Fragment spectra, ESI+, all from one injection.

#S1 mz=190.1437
strong (>30%): 109.1012 [C8H13+ loss of CH7NO3] 127.1118 [C8H15O+ loss of CH5NO2]
medium (5-30%): 173.1173 [C9H17O3+ loss of NH3] 155.1067 [C9H15O2+ loss of H2O + NH3]
Result: Ion formula C9H20NO3+; adduct and structure open. RT 796 s.

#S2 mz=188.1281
strong (>30%): 90.0551 [C3H8NO2+ loss of C6H10O]
medium (5-30%): 99.0806 [C6H11O+ loss of C3H7NO2] 86.0965 [C5H12N+] 128.1071 [C7H14NO+ loss of C2H4O2] 71.0856 [C5H11+] 125.0962 [C8H13O+ loss of CH5NO2] 146.1177 [C7H16NO2+ loss of C2H2O] 170.1179 [C9H16NO2+ loss of H2O] 153.0912 [C9H13O2+ loss of H2O + NH3] 83.0856 [C6H11+] 171.1016 [C9H15O3+ loss of NH3] 111.0804 [C7H11O+ loss of C2H7NO2] 156.1019 [C8H14NO2+ loss of CH4O] 110.1046 171.1380 153.1277 142.1226 [C8H16NO+ loss of CH2O2]
weak (<5%): 109.1012 [C8H13+ loss of CH5NO3] 188.1281 [precursor] 93.0699 [C7H9+ loss of C2H9NO3] 100.1122 55.0546
Result: Ion formula C9H18NO3+; adduct and structure open. Class: Carboxylic acids and derivatives. RT 800 s.

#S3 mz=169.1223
strong (>30%): 107.0856 [C8H11+ loss of C2H6O2] 151.1118 [C10H15O+ loss of H2O] 123.1169 [C9H15+ loss of CH2O2] 109.1012 [C8H13+ loss of C2H4O2] 109.0649 [C7H9O+ loss of C3H8O]
medium (5-30%): 81.0699 [C6H9+ loss of C4H8O2] 93.0700 [C7H9+ loss of C3H8O2] 169.1223 [precursor] 133.1013 [C10H13+ loss of 2 H2O] 95.0856 [C7H11+ loss of C3H6O2] 123.0805 [C8H11O+ loss of C2H6O] 151.0754 105.0700 [C8H9+ loss of C2H8O2] 67.0544 [C5H7+] 111.0804 [C7H11O+ loss of C3H6O]
weak (<5%): 71.0492 [C4H7O+ loss of C6H10O] 91.0543 [C7H7+ loss of C3H10O2] 151.1482 95.0491 [C6H7O+ loss of C4H10O] 69.0700 [C5H9+] 111.0441 [C6H7O2+ loss of C4H10] 79.0543
Result: Ion formula C10H17O2+; adduct and structure open. RT 801 s.

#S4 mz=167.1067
strong (>30%): 167.1068 [precursor] 121.1012 149.0962 [C10H13O+ loss of H2O] 107.0856 [C8H11+ loss of C2H4O2]
medium (5-30%): 139.0755 [C8H11O2+ loss of C2H4] 149.1326 93.0700 [C7H9+ loss of C3H6O2] 139.1118 [C9H15O+ loss of CO] 111.0206 109.0650 [C7H9O+ loss of C3H6O] 125.0962 [C8H13O+ loss of C2H2O] 131.0857 [C10H11+ loss of 2 H2O] 125.0598 [C7H9O2+ loss of C3H6] 105.0335 [C7H5O+ loss of C3H10O] 97.0285 [C5H5O2+ loss of C5H10] 81.0700 [C6H9+ loss of C4H6O2] 149.0599 123.1169 [C9H15+ loss of CO2] 95.0857 [C7H11+ loss of C3H4O2] 149.0450 97.0649 [C6H9O+ loss of C4H6O] 139.0184
Result: Ion formula C10H15O2+; adduct and structure open. RT 802 s.

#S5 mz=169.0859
strong (>30%): 107.0856 [C8H11+ loss of CH2O3] 151.1119 123.1169 109.1013 109.0649 [C7H9O+ loss of C2H4O2] 81.0700 [C6H9+ loss of C3H4O3]
medium (5-30%): 95.0856 [C7H11+ loss of C2H2O3] 93.0700 [C7H9+ loss of C2H4O3] 133.1013 123.0805 [C8H11O+ loss of CH2O2] 169.0860 [precursor] 151.0756 [C9H11O2+ loss of H2O] 67.0544 [C5H7+] 111.0805 [C7H11O+ loss of C2H2O2] 105.0700 [C8H9+ loss of CH2O2 + H2O] 111.0441 [C6H7O2+ loss of C3H6O] 71.0493 [C4H7O+ loss of C5H6O2]
weak (<5%): 69.0701 [C5H9+] 151.1484 95.0491 [C6H7O+ loss of C3H6O2] 141.0910 109.0284
Result: Likely formula C9H12O3 ([M+H]+, ion C9H13O3+). RT 803 s.

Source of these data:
Source given for the study: environmental samples
Method: laboratory 24
Extract: PPL solid-phase extraction
Material: algae extract
Dataset: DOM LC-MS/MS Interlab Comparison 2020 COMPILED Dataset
